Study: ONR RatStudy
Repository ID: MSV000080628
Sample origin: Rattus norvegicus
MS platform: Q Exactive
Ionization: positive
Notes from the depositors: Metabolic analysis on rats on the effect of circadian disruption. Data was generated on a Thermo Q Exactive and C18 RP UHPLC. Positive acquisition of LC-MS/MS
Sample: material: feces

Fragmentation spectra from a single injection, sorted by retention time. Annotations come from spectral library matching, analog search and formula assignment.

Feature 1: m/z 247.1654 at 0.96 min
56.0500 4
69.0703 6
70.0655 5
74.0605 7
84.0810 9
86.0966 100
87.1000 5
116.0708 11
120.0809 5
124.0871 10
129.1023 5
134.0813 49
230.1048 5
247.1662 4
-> Ion C11H23N2O4+, likely [M+H]+ of C11H22N2O4; structure open. Likely class: Carboxylic acids and derivatives.
Peak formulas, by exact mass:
- 247.1662 = C11H23N2O4+ (precursor)
- 134.0813 = C5H12NO3+
- 129.1023 = C6H13N2O+
- 120.0809 = C8H10N+
- 116.0708 = C5H10NO2+
- 86.0966 = C5H12N+
- 84.0810 = C5H10N+
- 74.0605 = C3H8NO+
- 70.0655 = C4H8N+
- 69.0703 = C5H9+

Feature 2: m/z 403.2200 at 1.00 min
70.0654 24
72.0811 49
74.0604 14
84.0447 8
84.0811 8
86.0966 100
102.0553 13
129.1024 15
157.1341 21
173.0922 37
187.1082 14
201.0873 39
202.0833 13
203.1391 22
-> Ion C17H31N4O7+, likely [M+H]+ of C17H30N4O7; structure open.
Peak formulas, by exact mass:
- 203.1391 = C9H19N2O3+
- 202.0833 = C7H12N3O4+
- 201.0873 = C8H13N2O4+
- 187.1082 = C8H15N2O3+
- 173.0922 = C7H13N2O3+
- 157.1341 = C8H17N2O+
- 129.1024 = C6H13N2O+
- 102.0553 = C4H8NO2+
- 86.0966 = C5H12N+
- 84.0811 = C5H10N+
- 84.0447 = C4H6NO+
- 74.0604 = C3H8NO+
- 72.0811 = C4H10N+
- 70.0654 = C4H8N+

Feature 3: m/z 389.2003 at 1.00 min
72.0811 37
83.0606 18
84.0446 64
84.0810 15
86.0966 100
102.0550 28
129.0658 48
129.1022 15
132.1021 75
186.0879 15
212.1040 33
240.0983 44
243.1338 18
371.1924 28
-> Ion C16H29N4O7+, likely [M+H]+ of C16H28N4O7; structure open. Likely class: Carboxylic acids and derivatives.
Candidates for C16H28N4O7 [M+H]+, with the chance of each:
- Gln-Glu-Leu, CC(C)CC(NC(=O)C(CCC(=O)O)NC(=O)C(N)CCC(N)=O)C(=O)O 0.34
- Gln-Glu-Ile, CCC(C)C(NC(=O)C(CCC(=O)O)NC(=O)C(N)CCC(N)=O)C(=O)O 0.09
- Glu-Gln-Leu, CC(C)CC(NC(=O)C(CCC(N)=O)NC(=O)C(N)CCC(=O)O)C(=O)O 0.08
- not listed 0.49
Peak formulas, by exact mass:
- 371.1924 = C16H27N4O6+
- 243.1338 = C11H19N2O4+
- 240.0983 = C10H14N3O4+
- 212.1040 = C9H14N3O3+
- 186.0879 = C7H12N3O3+
- 132.1021 = C6H14NO2+
- 129.1022 = C6H13N2O+
- 129.0658 = C5H9N2O2+
- 102.0550 = C4H8NO2+
- 86.0966 = C5H12N+
- 84.0810 = C5H10N+
- 84.0446 = C4H6NO+
- 83.0606 = C4H7N2+
- 72.0811 = C4H10N+

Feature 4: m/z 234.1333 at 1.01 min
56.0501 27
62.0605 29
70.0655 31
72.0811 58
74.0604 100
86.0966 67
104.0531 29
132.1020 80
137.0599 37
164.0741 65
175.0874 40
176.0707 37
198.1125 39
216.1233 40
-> Ion C10H20NO5+, likely [M+H]+ of C10H19NO5; structure open.
Peak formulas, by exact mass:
- 216.1233 = C10H18NO4+
- 198.1125 = C10H16NO3+
- 137.0599 = C8H9O2+
- 132.1020 = C6H14NO2+
- 86.0966 = C5H12N+
- 74.0604 = C3H8NO+
- 72.0811 = C4H10N+
- 70.0655 = C4H8N+
- 62.0605 = C2H8NO+
- 56.0501 = C3H6N+

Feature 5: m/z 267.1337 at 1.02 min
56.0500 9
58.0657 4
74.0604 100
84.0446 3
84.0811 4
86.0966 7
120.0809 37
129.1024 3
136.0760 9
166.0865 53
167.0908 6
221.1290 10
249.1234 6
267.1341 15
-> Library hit: H-Thr-Phe-OH; C13H18N2O4; [M+H]+; CC(O)C(N)C(=O)NC(Cc1ccccc1)C(=O)O.
Peak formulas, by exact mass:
- 267.1341 = C13H19N2O4+ (precursor)
- 249.1234 = C13H17N2O3+
- 221.1290 = C12H17N2O2+
- 166.0865 = C9H12NO2+
- 136.0760 = C8H10NO+
- 120.0809 = C8H10N+ phenylalanine immonium
- 86.0966 = C5H12N+
- 84.0811 = C5H10N+
- 84.0446 = C4H6NO+
- 74.0604 = C3H8NO+
- 58.0657 = C3H8N+
- 56.0500 = C3H6N+

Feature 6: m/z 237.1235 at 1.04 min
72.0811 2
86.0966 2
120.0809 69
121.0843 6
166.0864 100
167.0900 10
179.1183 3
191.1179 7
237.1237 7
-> Ion C12H17N2O3+, likely [M+H]+ of C12H16N2O3; structure open.
Candidates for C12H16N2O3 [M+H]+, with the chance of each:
- Ala-phe, CC(N)C(=O)NC(Cc1ccccc1)C(=O)O 0.30
- not listed 0.70
Peak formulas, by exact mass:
- 237.1237 = C12H17N2O3+ (precursor)
- 191.1179 = C11H15N2O+
- 166.0864 = C9H12NO2+
- 120.0809 = C8H10N+

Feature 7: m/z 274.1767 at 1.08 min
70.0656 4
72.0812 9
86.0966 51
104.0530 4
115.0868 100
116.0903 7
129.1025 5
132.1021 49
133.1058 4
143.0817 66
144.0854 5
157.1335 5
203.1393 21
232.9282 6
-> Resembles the [M+H]+ spectrum of Ala-Ala-Ala (CC(N)C(=O)NC(C)C(=O)NC(C)C(=O)O, m/z 232.1292); the precursor differs by +C3H6. Likely C12H23N3O4, observed as [M+H]+. The formula is firmer than the structure.
Peak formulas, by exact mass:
- 203.1393 = C9H19N2O3+
- 157.1335 = C8H17N2O+
- 143.0817 = C6H11N2O2+
- 132.1021 = C6H14NO2+
- 115.0868 = C5H11N2O+

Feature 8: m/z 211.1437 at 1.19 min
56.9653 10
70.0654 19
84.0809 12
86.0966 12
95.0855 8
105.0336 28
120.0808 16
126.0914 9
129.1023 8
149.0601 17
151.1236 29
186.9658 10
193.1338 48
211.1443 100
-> Best ion formula, uncertain: C11H19N2O2+.
Peak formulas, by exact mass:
- 211.1443 = C11H19N2O2+ (precursor)
- 193.1338 = C11H17N2O+
- 151.1236 = C9H15N2+
- 129.1023 = C6H13N2O+
- 126.0914 = C7H12NO+
- 120.0808 = C8H10N+
- 105.0336 = C7H5O+
- 95.0855 = C7H11+
- 86.0966 = C5H12N+
- 84.0809 = C5H10N+
- 70.0654 = C4H8N+

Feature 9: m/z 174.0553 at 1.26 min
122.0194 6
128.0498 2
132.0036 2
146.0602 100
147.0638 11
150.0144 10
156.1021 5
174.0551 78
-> Ion C10H8NO2+, likely [M+H]+ of C10H7NO2; structure open.
Candidates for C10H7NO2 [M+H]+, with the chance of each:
- 2-quinolinecarboxylic acid, O=C(O)c1ccc2ccccc2n1 0.49
- not listed 0.51
Peak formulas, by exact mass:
- 174.0551 = C10H8NO2+ (precursor)
- 146.0602 = C9H8NO+

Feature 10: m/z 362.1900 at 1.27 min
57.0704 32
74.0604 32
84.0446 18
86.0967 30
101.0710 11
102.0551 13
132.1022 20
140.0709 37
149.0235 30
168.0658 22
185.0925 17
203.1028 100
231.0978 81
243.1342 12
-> Ion C15H28N3O7+, likely [M+H]+ of C15H27N3O7; structure open.
Peak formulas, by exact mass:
- 243.1342 = C11H19N2O4+
- 231.0978 = C9H15N2O5+
- 203.1028 = C8H15N2O4+
- 185.0925 = C8H13N2O3+
- 168.0658 = C8H10NO3+
- 149.0235 = C8H5O3+
- 140.0709 = C7H10NO2+
- 132.1022 = C6H14NO2+
- 102.0551 = C4H8NO2+
- 101.0710 = C4H9N2O+
- 86.0967 = C5H12N+
- 84.0446 = C4H6NO+
- 74.0604 = C3H8NO+
- 57.0704 = C4H9+

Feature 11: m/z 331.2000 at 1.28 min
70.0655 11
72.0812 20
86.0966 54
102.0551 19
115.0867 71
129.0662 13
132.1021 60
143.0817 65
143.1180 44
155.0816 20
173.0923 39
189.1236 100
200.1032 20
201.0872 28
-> Ion C14H27N4O5+, likely [M+H]+ of C14H26N4O5; structure open. Likely class: Polypeptides.
Peak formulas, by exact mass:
- 201.0872 = C8H13N2O4+
- 200.1032 = C8H14N3O3+
- 189.1236 = C8H17N2O3+
- 173.0923 = C7H13N2O3+
- 155.0816 = C7H11N2O2+
- 143.1180 = C7H15N2O+
- 143.0817 = C6H11N2O2+
- 132.1021 = C6H14NO2+
- 129.0662 = C5H9N2O2+
- 115.0867 = C5H11N2O+
- 102.0551 = C4H8NO2+
- 86.0966 = C5H12N+
- 72.0812 = C4H10N+
- 70.0655 = C4H8N+

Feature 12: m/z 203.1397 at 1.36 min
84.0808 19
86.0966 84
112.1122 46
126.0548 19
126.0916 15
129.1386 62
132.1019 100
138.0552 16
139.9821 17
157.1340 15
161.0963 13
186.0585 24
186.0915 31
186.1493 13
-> Ion C9H19N2O3+, likely [M+H]+ of C9H18N2O3; structure open.
Candidates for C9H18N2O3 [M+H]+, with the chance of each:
- Ala-Leu, CC(C)CC(NC(=O)C(C)N)C(=O)O 0.05
- Ala-Ile, CCC(C)C(NC(=O)C(C)N)C(=O)O 0.05
- not listed 0.90
Peak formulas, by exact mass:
- 157.1340 = C8H17N2O+
- 132.1019 = C6H14NO2+
- 129.1386 = C7H17N2+
- 126.0916 = C7H12NO+
- 126.0548 = C6H8NO2+
- 112.1122 = C7H14N+
- 86.0966 = C5H12N+
- 84.0808 = C5H10N+
